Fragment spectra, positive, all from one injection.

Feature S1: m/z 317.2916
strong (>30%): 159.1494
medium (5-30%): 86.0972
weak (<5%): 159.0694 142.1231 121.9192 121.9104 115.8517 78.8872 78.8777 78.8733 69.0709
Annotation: Ion formula C16H37N4O2+; adduct and structure open. Retention 833 s.
Fragment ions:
159.1494 = C8H19N2O+ (C8H18N2O lost)
142.1231 = C8H16NO+ (C8H21N3O lost)
86.0972 = C5H12N+

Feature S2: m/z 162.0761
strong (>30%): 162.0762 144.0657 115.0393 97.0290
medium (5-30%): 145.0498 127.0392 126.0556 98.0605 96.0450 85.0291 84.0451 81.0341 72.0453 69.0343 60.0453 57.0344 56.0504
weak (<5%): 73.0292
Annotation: Level 4: C6H12NO4+. Retention 815 s.
Fragment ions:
162.0762 = precursor
145.0498 = C6H9O4+ (NH3 lost)
144.0657 = C6H10NO3+ (H2O lost)
127.0392 = C6H7O3+ (H2O + NH3 lost)
126.0556 = C6H8NO2+ (2 H2O lost)
115.0393 = C5H7O3+ (CH5NO lost)
98.0605 = C5H8NO+ (CH2O2 + H2O lost)
97.0290 = C5H5O2+ (CH7NO2 lost)
96.0450 = C5H6NO+ (CH6O3 lost)
85.0291 = C4H5O2+ (C2H7NO2 lost)
84.0451 = C4H6NO+ (C2H6O3 lost)
81.0341 = C5H5O+ (CH7NO3 lost)
73.0292 = C3H5O2+ (C3H7NO2 lost)
72.0453 = C3H6NO+ (C3H6O3 lost)
69.0343 = C4H5O+ (C2H7NO3 lost)
60.0453 = C2H6NO+ (C4H6O3 lost)
57.0344 = C3H5O+ (C3H7NO3 lost)
56.0504 = C3H6N+ (C3H6O4 lost)

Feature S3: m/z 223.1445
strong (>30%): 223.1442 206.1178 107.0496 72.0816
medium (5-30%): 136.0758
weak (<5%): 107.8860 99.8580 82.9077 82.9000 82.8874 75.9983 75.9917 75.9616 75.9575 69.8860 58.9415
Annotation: Ion formula C12H19N2O2+; adduct and structure open. Likely class: Benzene and substituted derivatives. Retention 877 s.
Fragment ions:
223.1442 = precursor
206.1178 = C12H16NO2+ (NH3 lost)
136.0758 = C8H10NO+ (C4H9NO lost)
107.0496 = C7H7O+ (C5H12N2O lost)
72.0816 = C4H10N+ (C8H9NO2 lost)

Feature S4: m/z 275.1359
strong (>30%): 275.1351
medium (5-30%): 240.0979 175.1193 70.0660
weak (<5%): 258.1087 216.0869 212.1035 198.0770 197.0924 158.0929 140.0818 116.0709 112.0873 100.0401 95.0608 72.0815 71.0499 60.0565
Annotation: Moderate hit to 5-carbamimidamido-2-(3-carboxypropanoylamino)pentanoic acid, C(=O)(O)CCC(=O)NC(CCCNC(=N)N)C(=O)O; C10H18N4O5 as [M+H]+. The formula is firmer than the structure. Class: Organic acids and derivatives > Carboxylic acids and derivatives. Retention 742 s.
Fragment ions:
275.1351 = precursor
258.1087 = C10H16N3O5+ (NH3 lost)
240.0979 = C10H14N3O4+ (H2O + NH3 lost)
216.0869 = C9H14NO5+ (CH5N3 lost)
212.1035 = C9H14N3O3+ (CH5NO2 lost)
198.0770 = C9H12NO4+ (CH7N3O lost)
197.0924 = C9H13N2O3+ (CH6N2O2 lost)
175.1193 = C6H15N4O2+ (C4H4O3 lost)
158.0929 = C6H12N3O2+ (C4H7NO3 lost)
140.0818 = C6H10N3O+ (C4H9NO4 lost)
116.0709 = C5H10NO2+ (C5H9N3O3 lost)
112.0873 = C5H10N3+ (C5H9NO5 lost)
95.0608 = C5H7N2+ (C5H12N2O5 lost)
70.0660 = C4H8N+

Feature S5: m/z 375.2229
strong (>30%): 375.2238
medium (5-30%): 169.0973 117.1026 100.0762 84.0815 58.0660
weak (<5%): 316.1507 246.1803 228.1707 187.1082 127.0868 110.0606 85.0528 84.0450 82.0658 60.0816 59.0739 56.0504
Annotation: Ion formula C16H31N4O6+; adduct and structure open. Likely class: Carboxylic acids and derivatives. Retention 922 s.
Fragment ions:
375.2238 = precursor
316.1507 = C13H22N3O6+ (C3H9N lost)
246.1803 = C11H24N3O3+ (C5H7NO3 lost)
228.1707 = C11H22N3O2+ (C5H9NO4 lost)
187.1082 = C8H15N2O3+ (C8H16N2O3 lost)
169.0973 = C8H13N2O2+
127.0868 = C6H11N2O+
117.1026 = C5H13N2O+
110.0606 = C6H8NO+
100.0762 = C5H10NO+
84.0815 = C5H10N+
84.0450 = C4H6NO+
82.0658 = C5H8N+
60.0816 = C3H10N+
58.0660 = C3H8N+
56.0504 = C3H6N+

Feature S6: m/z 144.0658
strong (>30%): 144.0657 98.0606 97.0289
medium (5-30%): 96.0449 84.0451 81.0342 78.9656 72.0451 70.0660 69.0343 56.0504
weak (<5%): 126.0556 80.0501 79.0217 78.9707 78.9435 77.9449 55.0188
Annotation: Ion formula C6H10NO3+; adduct and structure open. Retention 752 s.
Fragment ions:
144.0657 = precursor
126.0556 = C6H8NO2+ (H2O lost)
98.0606 = C5H8NO+ (CH2O2 lost)
97.0289 = C5H5O2+ (CH5NO lost)
96.0449 = C5H6NO+ (CH4O2 lost)
84.0451 = C4H6NO+ (C2H4O2 lost)
81.0342 = C5H5O+ (CH5NO2 lost)
80.0501 = C5H6N+ (CH2O2 + H2O lost)
72.0451 = C3H6NO+ (C3H4O2 lost)
70.0660 = C4H8N+ (C2H2O3 lost)
69.0343 = C4H5O+ (C2H5NO2 lost)
56.0504 = C3H6N+ (C3H4O3 lost)

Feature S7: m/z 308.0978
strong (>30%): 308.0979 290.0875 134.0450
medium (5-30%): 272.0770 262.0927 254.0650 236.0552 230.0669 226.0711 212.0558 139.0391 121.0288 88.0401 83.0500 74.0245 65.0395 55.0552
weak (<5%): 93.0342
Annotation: Level 4: C11H18NO9+. Retention 818 s.
Fragment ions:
308.0979 = precursor
290.0875 = C11H16NO8+ (H2O lost)
272.0770 = C11H14NO7+ (2 H2O lost)
262.0927 = C10H16NO7+ (CH2O2 lost)
254.0650 = C11H12NO6+ (3 H2O lost)
236.0552 = C11H10NO5+ (H8O4 lost)
230.0669 = C9H12NO6+ (C2H6O3 lost)
226.0711 = C10H12NO5+ (CH6O4 lost)
212.0558 = C9H10NO5+ (C2H8O4 lost)
139.0391 = C7H7O3+ (C4H11NO6 lost)
134.0450 = C4H8NO4+ (C7H10O5 lost)
121.0288 = C7H5O2+ (C4H13NO7 lost)
93.0342 = C6H5O+
88.0401 = C3H6NO2+
83.0500 = C5H7O+
74.0245 = C2H4NO2+
65.0395 = C5H5+
55.0552 = C4H7+

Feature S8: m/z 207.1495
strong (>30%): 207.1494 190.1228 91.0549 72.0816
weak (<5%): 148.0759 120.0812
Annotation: Likely formula C12H18N2O ([M+H]+, ion C12H19N2O+). Likely class: Benzene and substituted derivatives. Retention 742 s.
Ranked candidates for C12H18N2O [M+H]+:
N-(4-aminobutyl)-2-phenylacetamide, NCCCCNC(=O)Cc1ccccc1 (in silico) 22%
none of these 78%
Fragment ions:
207.1494 = precursor
190.1228 = C12H16NO+ (NH3 lost)
120.0812 = C8H10N+ (C4H9NO lost)
91.0549 = C7H7+ (C5H12N2O lost)
72.0816 = C4H10N+ (C8H9NO lost)

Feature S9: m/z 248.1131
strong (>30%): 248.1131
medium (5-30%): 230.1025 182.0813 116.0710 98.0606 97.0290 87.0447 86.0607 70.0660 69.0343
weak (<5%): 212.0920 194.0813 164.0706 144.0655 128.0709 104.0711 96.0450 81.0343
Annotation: Ion formula C10H18NO6+; adduct and structure open. Likely class: Carboxylic acids and derivatives. Retention 729 s.
Fragment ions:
248.1131 = precursor
230.1025 = C10H16NO5+ (H2O lost)
212.0920 = C10H14NO4+ (2 H2O lost)
194.0813 = C10H12NO3+ (3 H2O lost)
182.0813 = C9H12NO3+ (CH6O3 lost)
164.0706 = C9H10NO2+ (CH8O4 lost)
144.0655 = C6H10NO3+ (C4H8O3 lost)
128.0709 = C6H10NO2+ (C4H8O4 lost)
116.0710 = C5H10NO2+ (C5H8O4 lost)
104.0711 = C4H10NO2+ (C6H8O4 lost)
98.0606 = C5H8NO+ (C5H10O5 lost)
97.0290 = C5H5O2+ (C5H13NO4 lost)
96.0450 = C5H6NO+ (C5H12O5 lost)
87.0447 = C4H7O2+ (C6H11NO4 lost)
86.0607 = C4H8NO+ (C6H10O5 lost)
81.0343 = C5H5O+ (C5H13NO5 lost)
70.0660 = C4H8N+ (C6H10O6 lost)
69.0343 = C4H5O+ (C6H13NO5 lost)

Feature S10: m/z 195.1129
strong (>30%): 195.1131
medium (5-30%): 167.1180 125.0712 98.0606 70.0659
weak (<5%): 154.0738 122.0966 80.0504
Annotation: Ion formula C10H15N2O2+; adduct and structure open. Retention 857 s.
Fragment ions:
195.1131 = precursor
167.1180 = C9H15N2O+ (CO lost)
125.0712 = C6H9N2O+ (C4H6O lost)
122.0966 = C8H12N+ (C2H3NO2 lost)
98.0606 = C5H8NO+ (C5H7NO lost)
80.0504 = C5H6N+ (C5H9NO2 lost)
70.0659 = C4H8N+ (C6H7NO2 lost)

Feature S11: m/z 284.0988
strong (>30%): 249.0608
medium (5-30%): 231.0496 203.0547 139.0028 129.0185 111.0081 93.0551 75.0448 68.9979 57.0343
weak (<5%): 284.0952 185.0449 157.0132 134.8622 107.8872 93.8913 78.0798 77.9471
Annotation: Likely formula C9H14O9 ([M+NH4]+, ion C9H18NO9+). Likely class: Carboxylic acids and derivatives. Retention 727 s.
Ranked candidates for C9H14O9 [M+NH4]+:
Monoglyceride, O=C(O)CC(O)(CC(=O)OCC(O)CO)C(=O)O 31%
O=C(O)CC(O)(CC(=O)OC(CO)CO)C(=O)O 6%
3-(2,3-dihydroxypropoxycarbonyl)-3-hydroxypentanedioic acid, O=C(O)CC(O)(CC(=O)O)C(=O)OCC(O)CO 5%
none of these 58%
Fragment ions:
284.0952 = precursor
249.0608 = C9H13O8+ (H2O + NH3 lost)
231.0496 = C9H11O7+ (2 H2O + NH3 lost)
203.0547 = C8H11O6+ (CH7NO3 lost)
129.0185 = C5H5O4+ (C4H13NO5 lost)
111.0081 = C5H3O3+ (C4H15NO6 lost)
93.0551 = C3H9O3+ (C6H9NO6 lost)
75.0448 = C3H7O2+
68.9979 = C3HO2+
57.0343 = C3H5O+

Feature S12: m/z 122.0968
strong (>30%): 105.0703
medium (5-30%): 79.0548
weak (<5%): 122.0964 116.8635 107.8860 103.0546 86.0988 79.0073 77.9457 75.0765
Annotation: Ion formula C8H12N+; adduct and structure open. Likely class: Benzene and substituted derivatives. Retention 808 s.
Fragment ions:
122.0964 = precursor
105.0703 = C8H9+ (NH3 lost)
79.0548 = C6H7+ (C2H5N lost)

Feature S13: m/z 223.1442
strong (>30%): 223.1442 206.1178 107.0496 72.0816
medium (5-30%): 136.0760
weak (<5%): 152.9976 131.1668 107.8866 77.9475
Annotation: Ion formula C12H19N2O2+; adduct and structure open. Likely class: Benzene and substituted derivatives. Retention 850 s.
Fragment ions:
223.1442 = precursor
206.1178 = C12H16NO2+ (NH3 lost)
136.0760 = C8H10NO+ (C4H9NO lost)
107.0496 = C7H7O+ (C5H12N2O lost)
72.0816 = C4H10N+ (C8H9NO2 lost)

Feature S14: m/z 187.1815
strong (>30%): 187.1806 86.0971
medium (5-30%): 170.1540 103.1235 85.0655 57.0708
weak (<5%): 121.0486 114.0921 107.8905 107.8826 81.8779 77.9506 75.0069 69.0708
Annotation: Likely formula C10H22N2O ([M+H]+, ion C10H23N2O+). Retention 713 s.
Ranked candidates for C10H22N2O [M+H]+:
C5:0 Cadaverine, CCCCC(=O)NCCCCCN (in silico) 6%
N-(5-aminopentyl)-3-methylbutanamide, CC(C)CC(=O)NCCCCCN (in silico) 5%
none of these 89%
Fragment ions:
187.1806 = precursor
170.1540 = C10H20NO+ (NH3 lost)
103.1235 = C5H15N2+ (C5H8O lost)
86.0971 = C5H12N+ (C5H11NO lost)
85.0655 = C5H9O+ (C5H14N2 lost)
69.0708 = C5H9+ (C5H14N2O lost)
57.0708 = C4H9+ (C6H14N2O lost)

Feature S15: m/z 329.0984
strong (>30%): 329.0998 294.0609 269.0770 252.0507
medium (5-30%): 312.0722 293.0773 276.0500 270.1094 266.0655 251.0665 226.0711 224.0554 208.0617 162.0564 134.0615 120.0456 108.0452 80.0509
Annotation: Formula only (level 4): C13H16N2O8, [M+H]+. Retention 791 s.
Fragment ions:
329.0998 = precursor
312.0722 = C13H14NO8+ (NH3 lost)
294.0609 = C13H12NO7+ (H2O + NH3 lost)
293.0773 = C13H13N2O6+ (2 H2O lost)
276.0500 = C13H10NO6+ (2 H2O + NH3 lost)
269.0770 = C11H13N2O6+ (C2H4O2 lost)
266.0655 = C12H12NO6+ (CH5NO2 lost)
252.0507 = C11H10NO6+ (C2H7NO2 lost)
251.0665 = C11H11N2O5+ (C2H6O3 lost)
226.0711 = C10H12NO5+ (C3H5NO3 lost)
224.0554 = C10H10NO5+ (C3H7NO3 lost)
208.0617 = C10H10NO4+ (C3H7NO4 lost)
162.0564 = C9H8NO2+ (C4H9NO6 lost)
120.0456 = C7H6NO+
108.0452 = C6H6NO+

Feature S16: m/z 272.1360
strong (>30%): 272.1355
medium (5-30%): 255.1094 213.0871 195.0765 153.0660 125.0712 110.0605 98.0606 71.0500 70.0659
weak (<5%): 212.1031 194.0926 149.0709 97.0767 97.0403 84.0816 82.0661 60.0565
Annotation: Likely formula C10H17N5O4 ([M+H]+, ion C10H18N5O4+). Likely class: Carboxylic acids and derivatives. Retention 764 s.
Ranked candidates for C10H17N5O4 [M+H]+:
cyclo(L-arginyl-aspartyl), N=C(N)NCCCC1NC(=O)C(CC(=O)O)NC1=O 39%
none of these 61%
Fragment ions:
272.1355 = precursor
255.1094 = C10H15N4O4+ (NH3 lost)
213.0871 = C9H13N2O4+ (CH5N3 lost)
195.0765 = C9H11N2O3+ (CH7N3O lost)
153.0660 = C7H9N2O2+ (C3H9N3O2 lost)
125.0712 = C6H9N2O+ (C4H9N3O3 lost)
110.0605 = C6H8NO+ (C4H10N4O3 lost)
98.0606 = C5H8NO+ (C5H10N4O3 lost)
97.0767 = C5H9N2+ (C5H9N3O4 lost)
97.0403 = C4H5N2O+ (C6H13N3O3 lost)
82.0661 = C5H8N+ (C5H10N4O4 lost)
71.0500 = C4H7O+
70.0659 = C4H8N+

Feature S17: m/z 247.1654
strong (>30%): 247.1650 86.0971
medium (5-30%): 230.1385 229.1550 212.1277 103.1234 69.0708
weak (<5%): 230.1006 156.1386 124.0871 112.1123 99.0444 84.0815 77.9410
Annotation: Likely formula C11H22N2O4 ([M+H]+, ion C11H23N2O4+). Retention 769 s.
Ranked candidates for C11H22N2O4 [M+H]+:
2-(5-aminopentylamino)hexanedioic acid, NCCCCCNC(CCCC(=O)O)C(=O)O 19%
NCCCCCNC(=O)CCCC(O)C(=O)O (in silico) 10%
none of these 71%
Fragment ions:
247.1650 = precursor
230.1385 = C11H20NO4+ (NH3 lost)
229.1550 = C11H21N2O3+ (H2O lost)
212.1277 = C11H18NO3+ (H2O + NH3 lost)
103.1234 = C5H15N2+ (C6H8O4 lost)
86.0971 = C5H12N+ (C6H11NO4 lost)
84.0815 = C5H10N+ (C6H13NO4 lost)
69.0708 = C5H9+ (C6H14N2O4 lost)

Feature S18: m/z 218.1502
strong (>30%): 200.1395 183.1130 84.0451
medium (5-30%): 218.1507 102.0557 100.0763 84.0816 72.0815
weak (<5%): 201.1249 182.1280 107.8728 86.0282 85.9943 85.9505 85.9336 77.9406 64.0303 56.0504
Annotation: Ion formula C9H20N3O3+; adduct and structure open. Likely class: Carboxylic acids and derivatives. Retention 782 s.
Fragment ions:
218.1507 = precursor
200.1395 = C9H18N3O2+ (H2O lost)
183.1130 = C9H15N2O2+ (H2O + NH3 lost)
102.0557 = C4H8NO2+ (C5H12N2O lost)
100.0763 = C5H10NO+ (C4H10N2O2 lost)
84.0816 = C5H10N+ (C4H10N2O3 lost)
84.0451 = C4H6NO+ (C5H14N2O2 lost)
72.0815 = C4H10N+ (C5H10N2O3 lost)

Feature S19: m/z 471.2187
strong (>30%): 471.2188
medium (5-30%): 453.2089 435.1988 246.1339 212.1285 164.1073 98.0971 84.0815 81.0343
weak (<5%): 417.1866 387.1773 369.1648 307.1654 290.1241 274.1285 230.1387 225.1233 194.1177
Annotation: Likely formula C18H34N2O12 ([M+H]+, ion C18H35N2O12+). Retention 845 s.
Ranked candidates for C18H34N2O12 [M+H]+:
O=C(O)C(CCCCNCC(=O)C(O)C(O)C(O)CO)NCC(=O)C(O)C(O)C(O)CO 44%
NC(CCCCNCC(=O)C(O)C(OC1OC(CO)C(O)C(O)C1O)C(O)CO)C(=O)O 11%
NC(CCCCNCC1(O)OCC(O)C(OC2OC(CO)C(O)C(O)C2O)C1O)C(=O)O 7%
none of these 38%
Fragment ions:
471.2188 = precursor
453.2089 = C18H33N2O11+ (H2O lost)
435.1988 = C18H31N2O10+ (2 H2O lost)
417.1866 = C18H29N2O9+ (3 H2O lost)
387.1773 = C17H27N2O8+ (CH8O4 lost)
369.1648 = C17H25N2O7+ (CH10O5 lost)
307.1654 = C16H23N2O4+ (C2H12O8 lost)
290.1241 = C12H20NO7+ (C6H15NO5 lost)
274.1285 = C12H20NO6+ (C6H15NO6 lost)
246.1339 = C11H20NO5+
230.1387 = C11H20NO4+
225.1233 = C11H17N2O3+
212.1285 = C11H18NO3+
194.1177 = C11H16NO2+
164.1073 = C10H14NO+
98.0971 = C6H12N+
84.0815 = C5H10N+
81.0343 = C5H5O+

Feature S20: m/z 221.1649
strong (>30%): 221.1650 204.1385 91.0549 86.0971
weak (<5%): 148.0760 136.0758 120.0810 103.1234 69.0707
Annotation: Likely formula C13H20N2O ([M+H]+, ion C13H21N2O+). Likely class: Benzene and substituted derivatives. Retention 721 s.
Ranked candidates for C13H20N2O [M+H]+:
N-(5-aminopentyl)-2-phenylacetamide, NCCCCCNC(=O)Cc1ccccc1 (in silico) 23%
none of these 77%
Fragment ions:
221.1650 = precursor
204.1385 = C13H18NO+ (NH3 lost)
120.0810 = C8H10N+ (C5H11NO lost)
103.1234 = C5H15N2+ (C8H6O lost)
91.0549 = C7H7+ (C6H14N2O lost)
86.0971 = C5H12N+ (C8H9NO lost)
69.0707 = C5H9+ (C8H12N2O lost)

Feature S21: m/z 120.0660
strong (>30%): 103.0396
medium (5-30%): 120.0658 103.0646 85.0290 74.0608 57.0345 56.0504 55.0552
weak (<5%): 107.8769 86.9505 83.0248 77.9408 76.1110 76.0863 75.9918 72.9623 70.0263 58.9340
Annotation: Ion formula C4H10NO3+; adduct and structure open. Retention 735 s.
Ranked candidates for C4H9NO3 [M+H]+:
2-hydroxy-4-aminobutanoate, NCCC(O)C(=O)O 10%
none of these 90%
Fragment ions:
120.0658 = precursor
103.0396 = C4H7O3+ (NH3 lost)
85.0290 = C4H5O2+ (H2O + NH3 lost)
74.0608 = C3H8NO+ (CH2O2 lost)
57.0345 = C3H5O+ (CH5NO2 lost)
56.0504 = C3H6N+ (CH2O2 + H2O lost)

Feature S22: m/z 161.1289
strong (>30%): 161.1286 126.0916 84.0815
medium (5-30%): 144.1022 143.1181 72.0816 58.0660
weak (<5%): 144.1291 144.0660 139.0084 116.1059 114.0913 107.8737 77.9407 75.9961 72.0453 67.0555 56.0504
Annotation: Ion formula C7H17N2O2+; adduct and structure open. Likely class: Carboxylic acids and derivatives. Retention 789 s.
Fragment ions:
161.1286 = precursor
144.1022 = C7H14NO2+ (NH3 lost)
143.1181 = C7H15N2O+ (H2O lost)
126.0916 = C7H12NO+ (H2O + NH3 lost)
84.0815 = C5H10N+ (C2H7NO2 lost)
72.0816 = C4H10N+ (C3H7NO2 lost)
58.0660 = C3H8N+ (C4H9NO2 lost)
56.0504 = C3H6N+ (C4H11NO2 lost)

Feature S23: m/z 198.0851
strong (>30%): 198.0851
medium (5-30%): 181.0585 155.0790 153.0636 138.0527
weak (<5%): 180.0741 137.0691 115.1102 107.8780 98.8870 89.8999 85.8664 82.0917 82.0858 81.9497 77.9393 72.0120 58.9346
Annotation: [M+Na]+ of Citrulline (C6H13N3O3); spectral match. N=C(O)NCCCC(N)C(=O)O. Retention 738 s.
Fragment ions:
198.0851 = precursor
181.0585 = C6H10N2NaO3+ (NH3 lost)
155.0790 = C5H12N2NaO2+ (HNCO lost)
153.0636 = C5H10N2NaO2+ (CH3NO lost)
138.0527 = C5H9NNaO2+ (CH4N2O lost)
137.0691 = C5H10N2NaO+ (CH3NO2 lost)

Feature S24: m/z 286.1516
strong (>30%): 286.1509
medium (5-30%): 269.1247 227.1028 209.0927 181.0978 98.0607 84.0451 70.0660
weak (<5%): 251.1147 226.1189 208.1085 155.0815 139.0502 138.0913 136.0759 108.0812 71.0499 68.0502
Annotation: Likely formula C11H19N5O4 ([M+H]+, ion C11H20N5O4+). Retention 765 s.
Ranked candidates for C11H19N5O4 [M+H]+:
cyclo(L-arginyl-glutamyl), N=C(N)NCCCC1NC(=O)C(CCC(=O)O)NC1=O 48%
none of these 52%
Fragment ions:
286.1509 = precursor
269.1247 = C11H17N4O4+ (NH3 lost)
251.1147 = C11H15N4O3+ (H2O + NH3 lost)
227.1028 = C10H15N2O4+ (CH5N3 lost)
226.1189 = C10H16N3O3+ (CH4N2O lost)
209.0927 = C10H13N2O3+ (CH7N3O lost)
208.1085 = C10H14N3O2+ (CH6N2O2 lost)
181.0978 = C9H13N2O2+ (C2H7N3O2 lost)
155.0815 = C7H11N2O2+ (C4H9N3O2 lost)
139.0502 = C6H7N2O2+ (C5H13N3O2 lost)
138.0913 = C8H12NO+ (C3H8N4O3 lost)
136.0759 = C8H10NO+ (C3H10N4O3 lost)
108.0812 = C7H10N+ (C4H10N4O4 lost)
98.0607 = C5H8NO+ (C6H12N4O3 lost)
84.0451 = C4H6NO+
71.0499 = C4H7O+
70.0660 = C4H8N+
68.0502 = C4H6N+

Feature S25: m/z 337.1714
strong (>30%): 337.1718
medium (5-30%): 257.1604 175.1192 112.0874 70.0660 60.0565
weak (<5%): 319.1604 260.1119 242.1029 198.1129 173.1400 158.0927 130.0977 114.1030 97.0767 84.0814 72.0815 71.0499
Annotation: Likely formula C12H24N4O7 ([M+H]+, ion C12H25N4O7+). Retention 850 s.
Ranked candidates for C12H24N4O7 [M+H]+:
N2-Fructopyranosylarginine, N=C(N)NCCCC(NCC1(O)OCC(O)C(O)C1O)C(=O)O 22%
NC(N)=NCCCC(NCC(=O)C(O)C(O)C(O)CO)C(=O)O 9%
NC(N)=NCCCC(NC1C(O)OC(CO)C(O)C1O)C(=O)O 5%
none of these 64%
Fragment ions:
337.1718 = precursor
319.1604 = C12H23N4O6+ (H2O lost)
257.1604 = C11H21N4O3+ (CH4O4 lost)
242.1029 = C11H16NO5+ (CH9N3O2 lost)
198.1129 = C10H16NO3+ (C2H9N3O4 lost)
175.1192 = C6H15N4O2+ (C6H10O5 lost)
173.1400 = C7H17N4O+ (C5H8O6 lost)
158.0927 = C6H12N3O2+ (C6H13NO5 lost)
130.0977 = C5H12N3O+
114.1030 = C5H12N3+
112.0874 = C5H10N3+
97.0767 = C5H9N2+
84.0814 = C5H10N+
72.0815 = C4H10N+
71.0499 = C4H7O+
70.0660 = C4H8N+

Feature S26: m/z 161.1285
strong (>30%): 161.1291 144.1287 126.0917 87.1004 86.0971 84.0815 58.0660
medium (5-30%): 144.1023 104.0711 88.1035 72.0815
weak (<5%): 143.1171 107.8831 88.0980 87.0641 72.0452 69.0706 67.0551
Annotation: Ion formula C7H17N2O2+; adduct and structure open. Retention 815 s.
Fragment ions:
161.1291 = precursor
144.1023 = C7H14NO2+ (NH3 lost)
126.0917 = C7H12NO+ (H2O + NH3 lost)
104.0711 = C4H10NO2+ (C3H7N lost)
86.0971 = C5H12N+ (C2H5NO2 lost)
84.0815 = C5H10N+ (C2H7NO2 lost)
72.0815 = C4H10N+ (C3H7NO2 lost)
58.0660 = C3H8N+ (C4H9NO2 lost)

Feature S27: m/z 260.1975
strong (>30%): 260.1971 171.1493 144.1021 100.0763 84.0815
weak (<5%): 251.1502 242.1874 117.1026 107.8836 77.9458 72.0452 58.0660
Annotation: Likely formula C12H25N3O3 ([M+H]+, ion C12H26N3O3+). Likely class: Carboxylic acids and derivatives. Retention 924 s.
Ranked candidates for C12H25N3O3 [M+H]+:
CC(=O)NCCCNCCCCNCCC(=O)O (in silico) 22%
none of these 78%
Fragment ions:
260.1971 = precursor
171.1493 = C9H19N2O+ (C3H7NO2 lost)
144.1021 = C7H14NO2+ (C5H12N2O lost)
100.0763 = C5H10NO+ (C7H16N2O2 lost)
84.0815 = C5H10N+ (C7H16N2O3 lost)

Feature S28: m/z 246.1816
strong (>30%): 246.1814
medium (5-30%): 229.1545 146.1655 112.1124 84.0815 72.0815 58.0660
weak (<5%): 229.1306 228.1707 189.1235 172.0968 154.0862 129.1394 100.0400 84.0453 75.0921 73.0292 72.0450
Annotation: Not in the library, but it fragments like N8-Acetylspermidine (CC(=O)NCCCCNCCCN) offset by +58.0055 = +C2H2O2. Formula C11H23N3O3, [M+H]+. The link is tentative. Retention 803 s.
Fragment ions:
246.1814 = precursor
229.1545 = C11H21N2O3+ (NH3 lost)
228.1707 = C11H22N3O2+ (H2O lost)
189.1235 = C8H17N2O3+ (C3H7N lost)
172.0968 = C8H14NO3+ (C3H10N2 lost)
129.1394 = C7H17N2+ (C4H7NO3 lost)
112.1124 = C7H14N+ (C4H10N2O3 lost)
84.0815 = C5H10N+ (C6H14N2O3 lost)
75.0921 = C3H11N2+ (C8H13NO3 lost)
72.0815 = C4H10N+ (C7H14N2O3 lost)
72.0450 = C3H6NO+ (C8H18N2O2 lost)
58.0660 = C3H8N+ (C8H16N2O3 lost)

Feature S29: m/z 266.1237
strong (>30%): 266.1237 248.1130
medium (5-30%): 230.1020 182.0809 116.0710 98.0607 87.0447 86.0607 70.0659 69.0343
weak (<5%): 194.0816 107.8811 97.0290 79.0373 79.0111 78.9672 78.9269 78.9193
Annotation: Likely formula C10H19NO7 ([M+H]+, ion C10H20NO7+). Retention 781 s.
Ranked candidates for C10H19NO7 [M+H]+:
1-[(3-carboxypropyl)amino]-1-deoxy-fructofuranose, O=C(O)CCCNCC1(O)OC(CO)C(O)C1O 30%
O=C(O)CCCNCC1(O)OCC(O)C(O)C1O 9%
O=C(O)CCCNC1C(O)OC(CO)C(O)C1O 6%
O=C(O)CCCNCC(=O)C(O)C(O)C(O)CO 4%
O=C(O)CCCNCC1OC(O)(CO)C(O)C1O 3%
none of these 48%
Fragment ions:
266.1237 = precursor
248.1130 = C10H18NO6+ (H2O lost)
230.1020 = C10H16NO5+ (2 H2O lost)
182.0809 = C9H12NO3+ (CH8O4 lost)
116.0710 = C5H10NO2+ (C5H10O5 lost)
98.0607 = C5H8NO+ (C5H12O6 lost)
87.0447 = C4H7O2+ (C6H13NO5 lost)
86.0607 = C4H8NO+ (C6H12O6 lost)
70.0659 = C4H8N+ (C6H12O7 lost)
69.0343 = C4H5O+ (C6H15NO6 lost)

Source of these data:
Species: Homo sapiens
MS platform: Thermo Q Exactive HF hybrid Orbitrap
Material: feces
Time: infancy
Clinical group: peanut allergic
Sample: allergic infant: Allergic infant; chromatography: HILIC; SeQuant ZIC-pHILIC (150 x 2.1 mm,5um)
Dataset: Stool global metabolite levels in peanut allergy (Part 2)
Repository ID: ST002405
